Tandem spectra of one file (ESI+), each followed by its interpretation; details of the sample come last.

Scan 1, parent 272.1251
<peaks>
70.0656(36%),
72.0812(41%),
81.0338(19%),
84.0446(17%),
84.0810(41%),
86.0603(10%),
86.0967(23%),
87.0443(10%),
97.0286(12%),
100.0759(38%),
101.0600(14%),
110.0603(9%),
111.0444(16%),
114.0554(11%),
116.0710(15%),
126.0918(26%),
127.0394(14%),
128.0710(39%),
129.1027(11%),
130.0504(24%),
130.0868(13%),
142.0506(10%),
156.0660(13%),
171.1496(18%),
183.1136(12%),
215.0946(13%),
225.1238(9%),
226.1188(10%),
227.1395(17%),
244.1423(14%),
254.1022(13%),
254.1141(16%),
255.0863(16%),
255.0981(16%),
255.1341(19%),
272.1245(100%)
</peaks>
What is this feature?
Ion formula probably C11H18N3O5+. Estimated probability 0.82. Retention time: 0.4 min.
Peak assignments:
  70.0656 C4H8N+
  72.0812 C4H10N+
  81.0338 C5H5O+
  84.0446 C4H6NO+
  84.0810 C5H10N+
  86.0603 C4H8NO+
  86.0967 C5H12N+
  87.0443 C4H7O2+
  97.0286 C5H5O2+
  100.0759 C5H10NO+
  101.0600 C5H9O2+
  110.0603 C6H8NO+
  111.0444 C6H7O2+
  114.0554 C5H8NO2+
  116.0710 C5H10NO2+
  126.0918 C7H12NO+
  127.0394 C6H7O3+
  128.0710 C6H10NO2+
  129.1027 C6H13N2O+
  130.0504 C5H8NO3+
  130.0868 C6H12NO2+
  142.0506 C6H8NO3+
  156.0660 C7H10NO3+
  183.1136 C9H15N2O2+ (C2H3NO3 lost)
  226.1188 C10H16N3O3+ (CH2O2 lost)
  254.1141 C11H16N3O4+ (H2O lost)
  255.0981 C11H15N2O5+ (NH3 lost)
  272.1245 C11H18N3O5+ precursor

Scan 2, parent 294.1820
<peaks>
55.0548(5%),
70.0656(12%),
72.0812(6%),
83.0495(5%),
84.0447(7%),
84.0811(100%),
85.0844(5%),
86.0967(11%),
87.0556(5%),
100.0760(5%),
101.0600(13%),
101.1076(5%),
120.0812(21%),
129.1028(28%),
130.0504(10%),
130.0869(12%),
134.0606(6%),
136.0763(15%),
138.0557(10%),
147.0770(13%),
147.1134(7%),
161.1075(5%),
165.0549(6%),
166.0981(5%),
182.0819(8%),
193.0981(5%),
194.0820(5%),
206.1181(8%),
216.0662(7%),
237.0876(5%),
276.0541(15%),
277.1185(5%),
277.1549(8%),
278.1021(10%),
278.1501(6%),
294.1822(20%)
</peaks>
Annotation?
Ion formula probably C15H24N3O3+. Likely class: Carboxylic acids and derivatives. Estimated probability 0.81. Retention time: 0.5 min.
Peak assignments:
  55.0548 C4H7+
  70.0656 C4H8N+
  72.0812 C4H10N+
  83.0495 C5H7O+
  84.0447 C4H6NO+
  84.0811 C5H10N+
  86.0967 C5H12N+
  87.0556 C3H7N2O+
  100.0760 C5H10NO+
  101.0600 C5H9O2+
  101.1076 C5H13N2+
  120.0812 C8H10N+
  129.1028 C6H13N2O+
  130.0504 C5H8NO3+
  130.0869 C6H12NO2+
  134.0606 C8H8NO+
  136.0763 C8H10NO+
  138.0557 C7H8NO2+
  147.0770 C5H11N2O3+
  147.1134 C6H15N2O2+
  161.1075 C10H13N2+
  165.0549 C9H9O3+
  166.0981 C8H12N3O+
  182.0819 C9H12NO3+
  193.0981 C10H13N2O2+
  194.0820 C10H12NO3+
  206.1181 C12H16NO2+ (C3H8N2O lost)
  277.1549 C15H21N2O3+ (NH3 lost)
  278.1501 C14H20N3O3+ (CH4 lost)
  294.1822 C15H24N3O3+ precursor

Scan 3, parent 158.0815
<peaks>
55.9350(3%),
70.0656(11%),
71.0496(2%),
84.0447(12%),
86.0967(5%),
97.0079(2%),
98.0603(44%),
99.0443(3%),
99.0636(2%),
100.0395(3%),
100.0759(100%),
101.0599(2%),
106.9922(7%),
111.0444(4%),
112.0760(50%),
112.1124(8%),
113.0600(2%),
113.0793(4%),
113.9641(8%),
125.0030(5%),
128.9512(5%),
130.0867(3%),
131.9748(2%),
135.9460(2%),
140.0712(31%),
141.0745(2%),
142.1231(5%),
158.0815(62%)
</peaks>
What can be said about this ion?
C7H12NO3+; most likely C7H11NO3 as [M+H]+. No structure assigned. Estimated probability 0.78. Retention time: 0.6 min.
Ranked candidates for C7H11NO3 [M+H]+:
  N-acetylproline, CC(=O)N1CCCC1C(=O)O: 0.14
  other: 0.86
Peak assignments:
  70.0656 C4H8N+ (C3H4O3 lost)
  84.0447 C4H6NO+ (C3H6O2 lost)
  86.0967 C5H12N+ (C2O3 lost)
  98.0603 C5H8NO+ (C2H4O2 lost)
  100.0759 C5H10NO+ (C2H2O2 lost)
  111.0444 C6H7O2+ (CH5NO lost)
  112.0760 C6H10NO+ (CH2O2 lost)
  140.0712 C7H10NO2+ (H2O lost)
  158.0815 C7H12NO3+ precursor

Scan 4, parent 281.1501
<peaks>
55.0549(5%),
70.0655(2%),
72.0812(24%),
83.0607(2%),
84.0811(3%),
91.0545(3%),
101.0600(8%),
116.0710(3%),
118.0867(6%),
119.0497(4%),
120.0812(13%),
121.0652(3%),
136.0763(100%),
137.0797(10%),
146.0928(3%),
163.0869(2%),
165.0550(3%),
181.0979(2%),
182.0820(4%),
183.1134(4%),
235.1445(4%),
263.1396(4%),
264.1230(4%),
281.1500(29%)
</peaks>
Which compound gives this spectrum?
Level 3: C14H20N2O4 | [M+H]+ | Tyrosyl-Valine or isomer | CC(C)C(NC(=O)C(N)Cc1ccc(O)cc1)C(=O)O. (Organic acids and derivatives > Carboxylic acids and derivatives). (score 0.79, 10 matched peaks). Retention time: 0.7 min.
Peak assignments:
  70.0655 C4H8N+
  72.0812 C4H10N+
  91.0545 C7H7+
  116.0710 C5H10NO2+
  118.0867 C5H12NO2+
  119.0497 C8H7O+
  121.0652 C8H9O+
  136.0763 C8H10NO+
  165.0550 C9H9O3+
  182.0820 C9H12NO3+ (C5H9NO lost)
  235.1445 C13H19N2O2+ (CH2O2 lost)
  264.1230 C14H18NO4+ (NH3 lost)
  281.1500 C14H21N2O4+ precursor

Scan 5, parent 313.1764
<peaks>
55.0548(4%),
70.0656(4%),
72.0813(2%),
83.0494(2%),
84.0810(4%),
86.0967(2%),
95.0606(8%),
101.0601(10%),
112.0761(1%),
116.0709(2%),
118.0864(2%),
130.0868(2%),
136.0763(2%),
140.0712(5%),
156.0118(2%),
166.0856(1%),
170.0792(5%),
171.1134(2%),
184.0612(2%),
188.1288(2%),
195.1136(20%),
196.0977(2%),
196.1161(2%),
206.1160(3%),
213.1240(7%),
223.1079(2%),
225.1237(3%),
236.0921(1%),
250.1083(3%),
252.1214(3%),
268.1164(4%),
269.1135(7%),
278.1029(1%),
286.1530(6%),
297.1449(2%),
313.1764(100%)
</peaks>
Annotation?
Level 4: C15H24N2O5 | [M+H]+. Retention time: 0.7 min.
Peak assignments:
  55.0548 C4H7+
  70.0656 C4H8N+
  72.0813 C4H10N+
  83.0494 C5H7O+
  84.0810 C5H10N+
  86.0967 C5H12N+
  95.0606 C5H7N2+
  101.0601 C5H9O2+
  112.0761 C6H10NO+
  116.0709 C5H10NO2+
  118.0864 C5H12NO2+
  130.0868 C6H12NO2+
  136.0763 C8H10NO+
  140.0712 C7H10NO2+
  171.1134 C8H15N2O2+
  184.0612 C8H10NO4+
  188.1288 C9H18NO3+
  195.1136 C10H15N2O2+
  196.0977 C10H14NO3+
  213.1240 C10H17N2O3+
  223.1079 C11H15N2O3+ (C4H10O2 lost)
  225.1237 C11H17N2O3+ (C4H8O2 lost)
  236.0921 C12H14NO4+ (C3H11NO lost)
  250.1083 C13H16NO4+ (C2H9NO lost)
  269.1135 C12H17N2O5+ (C3H8 lost)
  286.1530 C13H22N2O5+•
  297.1449 C14H21N2O5+ (CH4 lost)
  313.1764 C15H25N2O5+ precursor

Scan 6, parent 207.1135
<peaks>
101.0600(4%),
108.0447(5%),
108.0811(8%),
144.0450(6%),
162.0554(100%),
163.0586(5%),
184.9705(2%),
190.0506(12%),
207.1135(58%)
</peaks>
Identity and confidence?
Composition C11H15N2O2+; not identified further. Estimated probability 0.97. Retention time: 0.7 min.
Peak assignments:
  108.0447 C6H6NO+ (C5H9NO lost)
  108.0811 C7H10N+ (C4H5NO2 lost)
  144.0450 C9H6NO+ (C2H9NO lost)
  162.0554 C9H8NO2+ (C2H7N lost)
  207.1135 C11H15N2O2+ precursor

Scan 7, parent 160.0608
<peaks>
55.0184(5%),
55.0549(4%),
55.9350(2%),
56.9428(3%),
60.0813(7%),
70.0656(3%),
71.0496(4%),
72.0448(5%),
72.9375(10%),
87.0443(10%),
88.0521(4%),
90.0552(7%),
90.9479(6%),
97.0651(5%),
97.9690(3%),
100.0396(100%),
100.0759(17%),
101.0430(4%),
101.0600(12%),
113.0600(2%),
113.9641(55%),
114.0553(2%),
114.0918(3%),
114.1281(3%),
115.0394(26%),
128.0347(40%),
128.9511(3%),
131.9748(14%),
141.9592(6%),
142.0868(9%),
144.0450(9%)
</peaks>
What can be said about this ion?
C6H10NO4+; most likely C6H9NO4 as [M+H]+. No structure assigned. Estimated probability 0.93. Retention time: 0.7 min.
Ranked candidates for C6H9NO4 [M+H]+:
  COC(=O)CCC(=O)C(N)=O (in silico): 0.17
  other: 0.83
Peak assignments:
  55.0184 C3H3O+
  60.0813 C3H10N+ (C3O4 lost)
  72.0448 C3H6NO+ (C3H4O3 lost)
  87.0443 C4H7O2+ (C2H3NO2 lost)
  90.0552 C3H8NO2+ (C3H2O2 lost)
  100.0396 C4H6NO2+ (C2H4O2 lost)
  101.0600 C5H9O2+ (CHNO2 lost)
  115.0394 C5H7O3+ (CH3NO lost)
  128.0347 C5H6NO3+ (CH4O lost)

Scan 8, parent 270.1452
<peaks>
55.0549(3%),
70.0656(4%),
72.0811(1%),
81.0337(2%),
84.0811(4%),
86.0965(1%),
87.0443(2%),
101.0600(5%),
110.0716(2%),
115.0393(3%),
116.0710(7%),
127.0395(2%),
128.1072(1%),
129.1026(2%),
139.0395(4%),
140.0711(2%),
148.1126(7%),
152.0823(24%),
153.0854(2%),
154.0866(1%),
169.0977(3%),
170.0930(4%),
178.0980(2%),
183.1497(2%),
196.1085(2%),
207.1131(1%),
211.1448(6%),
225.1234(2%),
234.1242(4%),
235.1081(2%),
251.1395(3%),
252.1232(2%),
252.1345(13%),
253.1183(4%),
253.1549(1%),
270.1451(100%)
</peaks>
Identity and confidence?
Ion formula probably C12H20N3O4+. Estimated probability 0.77. Retention time: 0.8 min.
Peak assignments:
  55.0549 C4H7+
  70.0656 C4H8N+
  72.0811 C4H10N+
  81.0337 C5H5O+
  84.0811 C5H10N+
  86.0965 C5H12N+
  87.0443 C4H7O2+
  101.0600 C5H9O2+
  110.0716 C5H8N3+
  115.0393 C5H7O3+
  116.0710 C5H10NO2+
  127.0395 C6H7O3+
  128.1072 C7H14NO+
  129.1026 C6H13N2O+
  139.0395 C7H7O3+
  140.0711 C7H10NO2+
  148.1126 C10H14N+
  152.0823 C7H10N3O+
  169.0977 C8H13N2O2+
  170.0930 C7H12N3O2+
  178.0980 C9H12N3O+ (C3H8O3 lost)
  183.1497 C10H19N2O+ (C2HNO3 lost)
  196.1085 C9H14N3O2+ (C3H6O2 lost)
  207.1131 C11H15N2O2+ (CH5NO2 lost)
  211.1448 C11H19N2O2+ (CHNO2 lost)
  225.1234 C11H17N2O3+ (CH3NO lost)
  234.1242 C12H16N3O2+ (2 H2O lost)
  235.1081 C12H15N2O3+ (H2O + NH3 lost)
  252.1345 C12H18N3O3+ (H2O lost)
  253.1183 C12H17N2O4+ (NH3 lost)
  270.1451 C12H20N3O4+ precursor

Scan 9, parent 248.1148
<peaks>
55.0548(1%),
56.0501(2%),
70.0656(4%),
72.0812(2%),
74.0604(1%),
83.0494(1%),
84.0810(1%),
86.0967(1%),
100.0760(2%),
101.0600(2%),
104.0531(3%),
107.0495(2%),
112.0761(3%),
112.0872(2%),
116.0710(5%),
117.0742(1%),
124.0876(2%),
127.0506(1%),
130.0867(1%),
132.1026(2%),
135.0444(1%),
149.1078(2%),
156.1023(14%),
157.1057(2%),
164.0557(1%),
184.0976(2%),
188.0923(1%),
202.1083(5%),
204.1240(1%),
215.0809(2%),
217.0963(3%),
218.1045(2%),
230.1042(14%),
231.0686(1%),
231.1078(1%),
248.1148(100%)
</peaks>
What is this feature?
Ion formula probably C11H14N5O2+. Estimated probability 0.56. Retention time: 0.8 min.
Peak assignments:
  55.0548 C4H7+
  56.0501 C3H6N+
  70.0656 C4H8N+
  72.0812 C4H10N+
  74.0604 C3H8NO+
  83.0494 C5H7O+
  84.0810 C5H10N+
  100.0760 C5H10NO+
  101.0600 C5H9O2+
  107.0495 C7H7O+
  112.0761 C6H10NO+
  112.0872 C5H10N3+
  116.0710 C5H10NO2+
  124.0876 C6H10N3+
  127.0506 C5H7N2O2+
  135.0444 C8H7O2+
  149.1078 C9H13N2+ (C2HN3O2 lost)
  215.0809 C10H9N5O+•
  217.0963 C10H11N5O+•
  218.1045 C10H12N5O+ (CH2O lost)
  230.1042 C11H12N5O+ (H2O lost)
  248.1148 C11H14N5O2+ precursor

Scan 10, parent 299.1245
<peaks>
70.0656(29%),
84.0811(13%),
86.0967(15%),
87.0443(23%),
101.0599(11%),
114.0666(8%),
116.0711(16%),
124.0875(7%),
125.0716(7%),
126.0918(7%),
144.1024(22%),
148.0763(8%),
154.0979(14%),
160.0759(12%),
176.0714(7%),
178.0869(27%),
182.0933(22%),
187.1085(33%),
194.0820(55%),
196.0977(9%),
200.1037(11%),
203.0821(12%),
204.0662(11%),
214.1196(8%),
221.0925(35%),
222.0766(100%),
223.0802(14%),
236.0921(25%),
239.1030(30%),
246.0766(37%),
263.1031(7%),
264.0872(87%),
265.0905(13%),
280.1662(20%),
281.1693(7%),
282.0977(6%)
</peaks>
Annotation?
Ion formula probably C13H19N2O6+. Estimated probability 0.74. Retention time: 0.8 min.
Ranked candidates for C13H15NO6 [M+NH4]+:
  O=C(O)CCc1cc(O)c2n(c1=O)C(C(=O)O)CCC2: 0.16
  other: 0.84
Peak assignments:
  70.0656 C4H8N+
  84.0811 C5H10N+
  86.0967 C5H12N+
  87.0443 C4H7O2+
  101.0599 C5H9O2+
  116.0711 C5H10NO2+
  125.0716 C6H9N2O+
  126.0918 C7H12NO+
  144.1024 C7H14NO2+
  148.0763 C9H10NO+
  160.0759 C10H10NO+
  176.0714 C10H10NO2+
  178.0869 C10H12NO2+
  187.1085 C8H15N2O3+
  194.0820 C10H12NO3+
  196.0977 C10H14NO3+
  203.0821 C11H11N2O2+ (C2H8O4 lost)
  204.0662 C11H10NO3+ (C2H9NO3 lost)
  221.0925 C11H13N2O3+ (C2H6O3 lost)
  222.0766 C11H12NO4+ (C2H7NO2 lost)
  236.0921 C12H14NO4+ (CH5NO2 lost)
  239.1030 C11H15N2O4+ (C2H4O2 lost)
  246.0766 C13H12NO4+ (2 H2O + NH3 lost)
  263.1031 C13H15N2O4+ (2 H2O lost)
  264.0872 C13H14NO5+ (H2O + NH3 lost)
  282.0977 C13H16NO6+ (NH3 lost)

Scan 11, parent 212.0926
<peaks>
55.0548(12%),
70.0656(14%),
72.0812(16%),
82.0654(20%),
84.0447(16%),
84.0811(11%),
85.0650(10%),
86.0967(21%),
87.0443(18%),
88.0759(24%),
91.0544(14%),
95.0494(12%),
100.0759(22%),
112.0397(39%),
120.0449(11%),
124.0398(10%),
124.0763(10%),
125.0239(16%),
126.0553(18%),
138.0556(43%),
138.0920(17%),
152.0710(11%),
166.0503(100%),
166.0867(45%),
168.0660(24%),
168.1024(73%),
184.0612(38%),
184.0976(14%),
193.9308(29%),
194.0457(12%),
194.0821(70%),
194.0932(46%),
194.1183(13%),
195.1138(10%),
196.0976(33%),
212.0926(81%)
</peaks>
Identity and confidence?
Composition C10H14NO4+; not identified further. Estimated probability 0.99. Retention time: 0.9 min.
Peak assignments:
  55.0548 C4H7+
  70.0656 C4H8N+
  72.0812 C4H10N+
  82.0654 C5H8N+
  84.0447 C4H6NO+
  84.0811 C5H10N+
  85.0650 C5H9O+
  87.0443 C4H7O2+
  88.0759 C4H10NO+
  91.0544 C7H7+
  95.0494 C6H7O+
  100.0759 C5H10NO+
  112.0397 C5H6NO2+
  120.0449 C7H6NO+ (C3H8O3 lost)
  124.0398 C6H6NO2+ (C4H8O2 lost)
  124.0763 C7H10NO+ (C3H4O3 lost)
  125.0239 C6H5O3+ (C4H9NO lost)
  126.0553 C6H8NO2+ (C4H6O2 lost)
  138.0556 C7H8NO2+ (C3H6O2 lost)
  138.0920 C8H12NO+ (C2H2O3 lost)
  152.0710 C8H10NO2+ (C2H4O2 lost)
  166.0503 C8H8NO3+ (C2H6O lost)
  166.0867 C9H12NO2+ (CH2O2 lost)
  168.0660 C8H10NO3+ (C2H4O lost)
  168.1024 C9H14NO2+ (CO2 lost)
  184.0612 C8H10NO4+ (C2H4 lost)
  184.0976 C9H14NO3+ (CO lost)
  194.0821 C10H12NO3+ (H2O lost)
  212.0926 C10H14NO4+ precursor

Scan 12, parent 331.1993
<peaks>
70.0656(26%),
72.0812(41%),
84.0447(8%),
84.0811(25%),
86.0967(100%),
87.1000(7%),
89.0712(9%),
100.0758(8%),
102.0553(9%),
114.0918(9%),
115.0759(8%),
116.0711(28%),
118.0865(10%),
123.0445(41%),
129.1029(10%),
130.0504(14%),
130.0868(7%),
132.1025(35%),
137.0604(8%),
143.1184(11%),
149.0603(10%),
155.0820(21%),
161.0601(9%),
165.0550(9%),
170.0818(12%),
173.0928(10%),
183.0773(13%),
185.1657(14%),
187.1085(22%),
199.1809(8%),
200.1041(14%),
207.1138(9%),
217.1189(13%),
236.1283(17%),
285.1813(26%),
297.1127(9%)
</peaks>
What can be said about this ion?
C14H27N4O5+; most likely C14H26N4O5 as [M+H]+. No structure assigned. Estimated probability 0.90. Retention time: 1.0 min.
Peak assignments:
  70.0656 C4H8N+
  72.0812 C4H10N+
  84.0447 C4H6NO+
  84.0811 C5H10N+
  86.0967 C5H12N+
  89.0712 C3H9N2O+
  100.0758 C5H10NO+
  102.0553 C4H8NO2+
  114.0918 C6H12NO+
  115.0759 C6H11O2+
  116.0711 C5H10NO2+
  118.0865 C5H12NO2+
  123.0445 C7H7O2+
  129.1029 C6H13N2O+
  130.0504 C5H8NO3+
  130.0868 C6H12NO2+
  132.1025 C6H14NO2+
  137.0604 C8H9O2+
  143.1184 C7H15N2O+
  149.0603 C9H9O2+
  155.0820 C7H11N2O2+
  161.0601 C10H9O2+
  165.0550 C9H9O3+
  170.0818 C8H12NO3+
  173.0928 C7H13N2O3+
  183.0773 C8H11N2O3+
  185.1657 C10H21N2O+
  187.1085 C8H15N2O3+
  199.1809 C11H23N2O+
  200.1041 C8H14N3O3+
  207.1138 C11H15N2O2+
  217.1189 C9H17N2O4+
  236.1283 C13H18NO3+ (CH9N3O2 lost)

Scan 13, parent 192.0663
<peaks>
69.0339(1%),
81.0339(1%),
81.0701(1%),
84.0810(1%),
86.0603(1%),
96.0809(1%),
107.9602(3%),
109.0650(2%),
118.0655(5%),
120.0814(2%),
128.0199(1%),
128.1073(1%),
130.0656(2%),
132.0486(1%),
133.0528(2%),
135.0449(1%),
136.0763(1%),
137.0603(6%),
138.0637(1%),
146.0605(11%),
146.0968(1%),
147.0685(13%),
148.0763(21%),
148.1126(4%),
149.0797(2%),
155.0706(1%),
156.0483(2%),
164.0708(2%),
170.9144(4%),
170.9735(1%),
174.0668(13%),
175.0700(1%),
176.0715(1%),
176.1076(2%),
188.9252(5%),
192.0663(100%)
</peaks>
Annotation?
Composition C10H10NO3+; not identified further. Possibly formed in the source. Estimated probability 0.96. Retention time: 1.0 min.
Peak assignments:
  69.0339 C4H5O+
  81.0339 C5H5O+
  109.0650 C7H9O+ (C3HNO2 lost)
  118.0655 C8H8N+ (C2H2O3 lost)
  120.0814 C8H10N+ (C2O3 lost)
  130.0656 C9H8N+ (CH2O3 lost)
  135.0449 C8H7O2+ (C2H3NO lost)
  136.0763 C8H10NO+ (C2O2 lost)
  137.0603 C8H9O2+ (C2HNO lost)
  146.0605 C9H8NO+ (CH2O2 lost)
  147.0685 C9H9NO+•
  148.0763 C9H10NO+ (CO2 lost)
  164.0708 C9H10NO2+ (CO lost)
  192.0663 C10H10NO3+ precursor

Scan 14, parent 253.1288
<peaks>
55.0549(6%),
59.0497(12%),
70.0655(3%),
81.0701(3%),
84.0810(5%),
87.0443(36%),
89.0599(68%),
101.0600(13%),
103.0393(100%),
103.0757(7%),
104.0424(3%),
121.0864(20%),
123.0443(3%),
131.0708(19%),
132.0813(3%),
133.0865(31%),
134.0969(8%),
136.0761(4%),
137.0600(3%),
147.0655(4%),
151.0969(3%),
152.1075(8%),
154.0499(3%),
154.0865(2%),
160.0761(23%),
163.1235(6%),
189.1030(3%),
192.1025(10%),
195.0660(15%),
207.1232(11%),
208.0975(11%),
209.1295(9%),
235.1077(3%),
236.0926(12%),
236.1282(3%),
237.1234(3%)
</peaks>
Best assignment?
Composition C10H21O7+; not identified further. Estimated probability 0.99. Retention time: 1.0 min.
Peak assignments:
  55.0549 C4H7+
  59.0497 C3H7O+
  87.0443 C4H7O2+
  89.0599 C4H9O2+
  101.0600 C5H9O2+
  103.0393 C4H7O3+
  103.0757 C5H11O2+
  121.0864 C5H13O3+
  131.0708 C6H11O3+
  133.0865 C6H13O3+
  147.0655 C6H11O4+
  207.1232 C9H19O5+ (CH2O2 lost)

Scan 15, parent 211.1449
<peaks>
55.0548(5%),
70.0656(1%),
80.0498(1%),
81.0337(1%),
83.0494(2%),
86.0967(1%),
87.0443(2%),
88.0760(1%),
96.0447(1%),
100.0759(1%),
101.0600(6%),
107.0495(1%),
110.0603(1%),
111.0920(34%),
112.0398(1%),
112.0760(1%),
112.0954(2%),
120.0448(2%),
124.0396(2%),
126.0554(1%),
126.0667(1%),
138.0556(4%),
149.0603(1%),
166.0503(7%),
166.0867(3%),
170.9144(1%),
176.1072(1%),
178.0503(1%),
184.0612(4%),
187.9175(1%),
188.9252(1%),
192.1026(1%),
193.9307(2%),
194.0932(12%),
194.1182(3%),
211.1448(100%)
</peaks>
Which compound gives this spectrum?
Composition C11H19N2O2+; not identified further. Estimated probability 0.94. Retention time: 1.1 min.
Peak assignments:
  55.0548 C4H7+
  70.0656 C4H8N+
  83.0494 C5H7O+
  87.0443 C4H7O2+
  101.0600 C5H9O2+
  111.0920 C6H11N2+
  124.0396 C6H6NO2+ (C5H13N lost)
  138.0556 C7H8NO2+ (C4H11N lost)
  166.0867 C9H12NO2+ (C2H7N lost)
  194.1182 C11H16NO2+ (NH3 lost)
  211.1448 C11H19N2O2+ precursor

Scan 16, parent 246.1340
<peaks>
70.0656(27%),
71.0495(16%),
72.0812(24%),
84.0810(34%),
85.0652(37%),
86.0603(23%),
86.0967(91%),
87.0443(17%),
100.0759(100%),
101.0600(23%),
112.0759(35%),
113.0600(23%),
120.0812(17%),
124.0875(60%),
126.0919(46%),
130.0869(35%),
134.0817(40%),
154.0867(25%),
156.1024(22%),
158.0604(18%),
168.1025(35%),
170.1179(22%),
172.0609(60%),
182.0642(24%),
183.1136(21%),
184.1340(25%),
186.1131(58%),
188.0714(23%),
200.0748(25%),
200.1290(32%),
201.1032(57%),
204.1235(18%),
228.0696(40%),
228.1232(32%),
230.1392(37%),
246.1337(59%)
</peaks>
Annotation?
C11H20NO5+; most likely C11H19NO5 as [M+H]+. No structure assigned. Likely class: Carboxylic acids and derivatives. Estimated probability 0.95. Retention time: 1.1 min.
Peak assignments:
  70.0656 C4H8N+
  71.0495 C4H7O+
  72.0812 C4H10N+
  84.0810 C5H10N+
  85.0652 C5H9O+
  86.0603 C4H8NO+
  86.0967 C5H12N+
  87.0443 C4H7O2+
  100.0759 C5H10NO+
  101.0600 C5H9O2+
  112.0759 C6H10NO+
  113.0600 C6H9O2+
  120.0812 C8H10N+
  126.0919 C7H12NO+
  130.0869 C6H12NO2+
  134.0817 C5H12NO3+
  154.0867 C8H12NO2+ (C3H8O3 lost)
  156.1024 C8H14NO2+ (C3H6O3 lost)
  158.0604 C10H8NO+ (CH12O4 lost)
  168.1025 C9H14NO2+ (C2H6O3 lost)
  170.1179 C9H16NO2+ (C2H4O3 lost)
  172.0609 C7H10NO4+ (C4H10O lost)
  184.1340 C10H18NO2+ (CH2O3 lost)
  186.1131 C9H16NO3+ (C2H4O2 lost)
  200.1290 C10H18NO3+ (CH2O2 lost)
  204.1235 C9H18NO4+ (C2H2O lost)
  228.1232 C11H18NO4+ (H2O lost)
  246.1337 C11H20NO5+ precursor

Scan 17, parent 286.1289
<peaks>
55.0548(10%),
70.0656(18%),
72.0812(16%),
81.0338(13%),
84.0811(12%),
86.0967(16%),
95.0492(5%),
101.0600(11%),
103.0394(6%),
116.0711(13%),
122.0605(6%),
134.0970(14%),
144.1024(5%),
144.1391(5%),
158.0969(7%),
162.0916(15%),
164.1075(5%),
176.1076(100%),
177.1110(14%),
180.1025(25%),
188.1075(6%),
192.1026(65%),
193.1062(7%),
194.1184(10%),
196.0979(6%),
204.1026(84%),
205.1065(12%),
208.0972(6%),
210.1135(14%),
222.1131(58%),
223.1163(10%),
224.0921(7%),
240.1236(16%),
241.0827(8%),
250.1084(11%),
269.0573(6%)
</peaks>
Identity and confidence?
C13H20NO6+; most likely C13H19NO6 as [M+H]+. No structure assigned. Estimated probability 0.94. Retention time: 1.2 min.
Peak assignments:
  55.0548 C4H7+
  70.0656 C4H8N+
  72.0812 C4H10N+
  81.0338 C5H5O+
  84.0811 C5H10N+
  86.0967 C5H12N+
  95.0492 C6H7O+
  101.0600 C5H9O2+
  103.0394 C4H7O3+
  116.0711 C5H10NO2+
  122.0605 C7H8NO+
  134.0970 C9H12N+
  144.1024 C7H14NO2+
  158.0969 C11H12N+
  162.0916 C10H12NO+
  164.1075 C10H14NO+
  176.1076 C11H14NO+
  180.1025 C10H14NO2+
  188.1075 C12H14NO+ (CH6O5 lost)
  192.1026 C11H14NO2+ (C2H6O4 lost)
  194.1184 C11H16NO2+ (C2H4O4 lost)
  196.0979 C10H14NO3+ (C3H6O3 lost)
  204.1026 C12H14NO2+ (CH6O4 lost)
  208.0972 C11H14NO3+ (C2H6O3 lost)
  210.1135 C11H16NO3+ (C2H4O3 lost)
  222.1131 C12H16NO3+ (CH2O2 + H2O lost)
  224.0921 C11H14NO4+ (C2H6O2 lost)
  240.1236 C12H18NO4+ (CH2O2 lost)
  250.1084 C13H16NO4+ (2 H2O lost)

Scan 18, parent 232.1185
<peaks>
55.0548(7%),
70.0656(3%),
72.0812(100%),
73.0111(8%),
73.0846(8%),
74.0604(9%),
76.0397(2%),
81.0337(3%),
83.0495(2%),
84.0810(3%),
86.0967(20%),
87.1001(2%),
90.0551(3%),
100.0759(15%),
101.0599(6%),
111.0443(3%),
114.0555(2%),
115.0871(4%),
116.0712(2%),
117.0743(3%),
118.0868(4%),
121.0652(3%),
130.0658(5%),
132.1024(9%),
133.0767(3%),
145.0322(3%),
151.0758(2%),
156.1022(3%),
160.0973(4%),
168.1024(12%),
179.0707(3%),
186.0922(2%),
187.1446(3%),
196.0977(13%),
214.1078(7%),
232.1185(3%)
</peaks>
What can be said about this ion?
Composition C10H18NO5+; not identified further. Likely class: Carboxylic acids and derivatives. Estimated probability 1.00. Retention time: 1.3 min.
Peak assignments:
  55.0548 C4H7+
  72.0812 C4H10N+
  74.0604 C3H8NO+
  86.0967 C5H12N+
  100.0759 C5H10NO+
  101.0599 C5H9O2+
  130.0658 C9H8N+
  132.1024 C6H14NO2+
  168.1024 C9H14NO2+ (CH2O2 + H2O lost)
  196.0977 C10H14NO3+ (2 H2O lost)
  214.1078 C10H16NO4+ (H2O lost)
  232.1185 C10H18NO5+ precursor

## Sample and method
Sample origin: Homo sapiens
Instrument: Q Exactive
Method: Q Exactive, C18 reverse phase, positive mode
Extract: methanol-water (1:1)
Treatment: vegan diet
Material: feces
Material form: lyophilized
Project: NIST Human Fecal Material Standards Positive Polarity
